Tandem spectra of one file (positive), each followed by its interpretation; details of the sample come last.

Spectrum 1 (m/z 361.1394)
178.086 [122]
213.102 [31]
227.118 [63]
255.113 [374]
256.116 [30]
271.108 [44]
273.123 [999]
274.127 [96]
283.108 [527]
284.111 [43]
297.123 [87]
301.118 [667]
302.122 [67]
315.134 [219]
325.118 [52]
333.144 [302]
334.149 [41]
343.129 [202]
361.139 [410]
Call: C18H21N2O6+; most likely C18H20N2O6 as [M+H]+. No structure assigned. Eluted at 3.4 min.
Structure candidates for C18H20N2O6 [M+H]+, most likely first: CC1=C(CCC(=O)O)C(=Cc2[nH]c(C=O)c(C)c2CCC(=O)O)NC1=O (in silico): 9% | Cc1c(-c2[nH]c(C=O)c(CCC(=O)O)c2C)[nH]c(C=O)c1CCC(=O)O (in silico): 3% | Cc1c(C=O)[nH]c(-c2[nH]c(C=O)c(C)c2CCC(=O)O)c1CCC(=O)O (in silico): 3% | other: 85%
Fragment ions: m/z 178.086 C10H12NO2+ (loss of C8H9NO4) | m/z 227.118 C14H15N2O+ (loss of C4H6O5) | m/z 255.113 C15H15N2O2+ (loss of C3H6O4) | m/z 271.108 C15H15N2O3+ (loss of C3H6O3) | m/z 273.123 C15H17N2O3+ (loss of C3H4O3) | m/z 283.108 C16H15N2O3+ (loss of C2H6O3) | m/z 297.123 C17H17N2O3+ (loss of CH2O2 + H2O) | m/z 301.118 C16H17N2O4+ (loss of C2H4O2) | m/z 315.134 C17H19N2O4+ (loss of CH2O2) | m/z 325.118 C18H17N2O4+ (loss of 2 H2O) | m/z 333.144 C17H21N2O5+ (loss of CO) | m/z 343.129 C18H19N2O5+ (loss of H2O) | m/z 361.139 C18H21N2O6+ (precursor)

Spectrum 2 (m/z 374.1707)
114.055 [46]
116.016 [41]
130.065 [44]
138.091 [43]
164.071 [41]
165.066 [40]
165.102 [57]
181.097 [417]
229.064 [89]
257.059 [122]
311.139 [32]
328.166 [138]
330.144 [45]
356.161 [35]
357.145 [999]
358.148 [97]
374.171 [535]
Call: Composition C19H24N3O5+; not identified further. Eluted at 3.7 min.
Fragment ions: m/z 114.055 C5H8NO2+ | m/z 130.065 C9H8N+ | m/z 138.091 C8H12NO+ | m/z 164.071 C9H10NO2+ | m/z 165.066 C8H9N2O2+ | m/z 165.102 C9H13N2O+ | m/z 181.097 C9H13N2O2+ (loss of C10H11NO3) | m/z 229.064 C17H9O+ (loss of C2H15N3O4) | m/z 328.166 C18H22N3O3+ (loss of CH2O2) | m/z 330.144 C17H20N3O4+ (loss of C2H4O) | m/z 357.145 C19H21N2O5+ (loss of NH3) | m/z 374.171 C19H24N3O5+ (precursor)

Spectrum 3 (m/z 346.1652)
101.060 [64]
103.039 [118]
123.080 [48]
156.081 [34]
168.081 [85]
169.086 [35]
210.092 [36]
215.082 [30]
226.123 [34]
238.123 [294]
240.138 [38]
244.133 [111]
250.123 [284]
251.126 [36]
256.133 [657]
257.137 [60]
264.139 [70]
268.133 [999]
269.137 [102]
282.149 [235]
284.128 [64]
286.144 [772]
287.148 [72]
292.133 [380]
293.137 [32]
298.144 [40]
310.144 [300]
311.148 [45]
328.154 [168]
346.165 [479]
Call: C19H24NO5+; most likely C19H23NO5 as [M+H]+. No structure assigned. Eluted at 4.0 min.
Fragment ions: m/z 101.060 C5H9O2+ | m/z 103.039 C4H7O3+ | m/z 123.080 C8H11O+ | m/z 168.081 C12H10N+ (loss of C7H14O5) | m/z 238.123 C16H16NO+ (loss of C3H8O4) | m/z 244.133 C15H18NO2+ (loss of C4H6O3) | m/z 250.123 C17H16NO+ (loss of C2H8O4) | m/z 256.133 C16H18NO2+ (loss of C3H6O3) | m/z 264.139 C18H18NO+ (loss of CH6O4) | m/z 268.133 C17H18NO2+ (loss of C2H6O3) | m/z 282.149 C18H20NO2+ (loss of CH2O2 + H2O) | m/z 284.128 C17H18NO3+ (loss of C2H6O2) | m/z 286.144 C17H20NO3+ (loss of C2H4O2) | m/z 292.133 C19H18NO2+ (loss of 3 H2O) | m/z 298.144 C18H20NO3+ (loss of CH4O2) | m/z 310.144 C19H20NO3+ (loss of 2 H2O) | m/z 328.154 C19H22NO4+ (loss of H2O) | m/z 346.165 C19H24NO5+ (precursor)

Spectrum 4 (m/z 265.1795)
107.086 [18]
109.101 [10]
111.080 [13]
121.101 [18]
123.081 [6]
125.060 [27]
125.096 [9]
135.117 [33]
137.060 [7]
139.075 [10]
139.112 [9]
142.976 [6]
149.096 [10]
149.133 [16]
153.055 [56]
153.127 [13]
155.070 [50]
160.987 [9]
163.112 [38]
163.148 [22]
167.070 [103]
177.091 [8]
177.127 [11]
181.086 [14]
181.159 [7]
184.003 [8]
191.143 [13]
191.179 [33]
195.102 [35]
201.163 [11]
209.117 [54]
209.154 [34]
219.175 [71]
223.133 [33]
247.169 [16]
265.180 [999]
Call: Composition C16H25O3+; not identified further. Eluted at 4.8 min.
Fragment ions: m/z 107.086 C8H11+ (loss of C8H14O3) | m/z 109.101 C8H13+ (loss of C8H12O3) | m/z 111.080 C7H11O+ (loss of C9H14O2) | m/z 121.101 C9H13+ (loss of C7H12O3) | m/z 123.081 C8H11O+ (loss of C8H14O2) | m/z 125.060 C7H9O2+ (loss of C9H16O) | m/z 125.096 C8H13O+ (loss of C8H12O2) | m/z 135.117 C10H15+ (loss of C6H10O3) | m/z 137.060 C8H9O2+ (loss of C8H16O) | m/z 139.075 C8H11O2+ (loss of C8H14O) | m/z 139.112 C9H15O+ (loss of C7H10O2) | m/z 149.096 C10H13O+ (loss of C6H12O2) | m/z 149.133 C11H17+ (loss of C5H8O3) | m/z 153.055 C8H9O3+ (loss of C8H16) | m/z 153.127 C10H17O+ (loss of C6H8O2) | m/z 155.070 C8H11O3+ (loss of C8H14) | m/z 163.112 C11H15O+ (loss of C5H10O2) | m/z 163.148 C12H19+ (loss of C4H6O3) | m/z 167.070 C9H11O3+ (loss of C7H14) | m/z 177.091 C11H13O2+ (loss of C5H12O) | m/z 177.127 C12H17O+ (loss of C4H8O2) | m/z 181.086 C10H13O3+ (loss of C6H12) | m/z 181.159 C12H21O+ (loss of C4H4O2) | m/z 191.143 C13H19O+ (loss of C3H6O2) | m/z 191.179 C14H23+ (loss of C2H2O3) | m/z 195.102 C11H15O3+ (loss of C5H10) | m/z 201.163 C15H21+ (loss of CH2O2 + H2O) | m/z 209.117 C12H17O3+ (loss of C4H8) | m/z 209.154 C13H21O2+ (loss of C3H4O) | m/z 219.175 C15H23O+ (loss of CH2O2) | m/z 223.133 C13H19O3+ (loss of C3H6) | m/z 247.169 C16H23O2+ (loss of H2O) | m/z 265.180 C16H25O3+ (precursor)

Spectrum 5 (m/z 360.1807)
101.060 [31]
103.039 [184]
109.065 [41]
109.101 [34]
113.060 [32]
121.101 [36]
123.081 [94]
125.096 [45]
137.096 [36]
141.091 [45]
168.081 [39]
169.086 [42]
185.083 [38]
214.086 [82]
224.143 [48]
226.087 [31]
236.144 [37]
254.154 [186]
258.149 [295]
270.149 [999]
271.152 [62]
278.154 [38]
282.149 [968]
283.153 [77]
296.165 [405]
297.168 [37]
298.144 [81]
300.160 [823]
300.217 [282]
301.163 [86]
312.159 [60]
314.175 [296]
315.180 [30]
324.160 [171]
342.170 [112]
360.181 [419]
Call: C20H26NO5+; most likely C20H25NO5 as [M+H]+. No structure assigned. Eluted at 5.0 min.
Fragment ions: m/z 103.039 C4H7O3+ | m/z 109.065 C7H9O+ | m/z 123.081 C8H11O+ | m/z 125.096 C8H13O+ | m/z 141.091 C8H13O2+ | m/z 169.086 C9H13O3+ (loss of C11H13NO2) | m/z 214.086 C13H12NO2+ (loss of C7H14O3) | m/z 224.143 C16H18N+ (loss of C4H8O5) | m/z 254.154 C17H20NO+ (loss of C3H6O4) | m/z 258.149 C16H20NO2+ (loss of C4H6O3) | m/z 270.149 C17H20NO2+ (loss of C3H6O3) | m/z 282.149 C18H20NO2+ (loss of C2H6O3) | m/z 296.165 C19H22NO2+ (loss of CH2O2 + H2O) | m/z 298.144 C18H20NO3+ (loss of C2H6O2) | m/z 300.160 C18H22NO3+ (loss of C2H4O2) | m/z 312.159 C19H22NO3+ (loss of CH4O2) | m/z 314.175 C19H24NO3+ (loss of CH2O2) | m/z 324.160 C20H22NO3+ (loss of 2 H2O) | m/z 342.170 C20H24NO4+ (loss of H2O) | m/z 360.181 C20H26NO5+ (precursor)

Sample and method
Species: Streptomyces sp.
Acquired on: Q Exactive
Run details: extract: methanol; time: 14 days; method: C18 reversed phase, positive mode DDA, Q Exactive; material: culture extract; medium: ISP-2 agar
Project: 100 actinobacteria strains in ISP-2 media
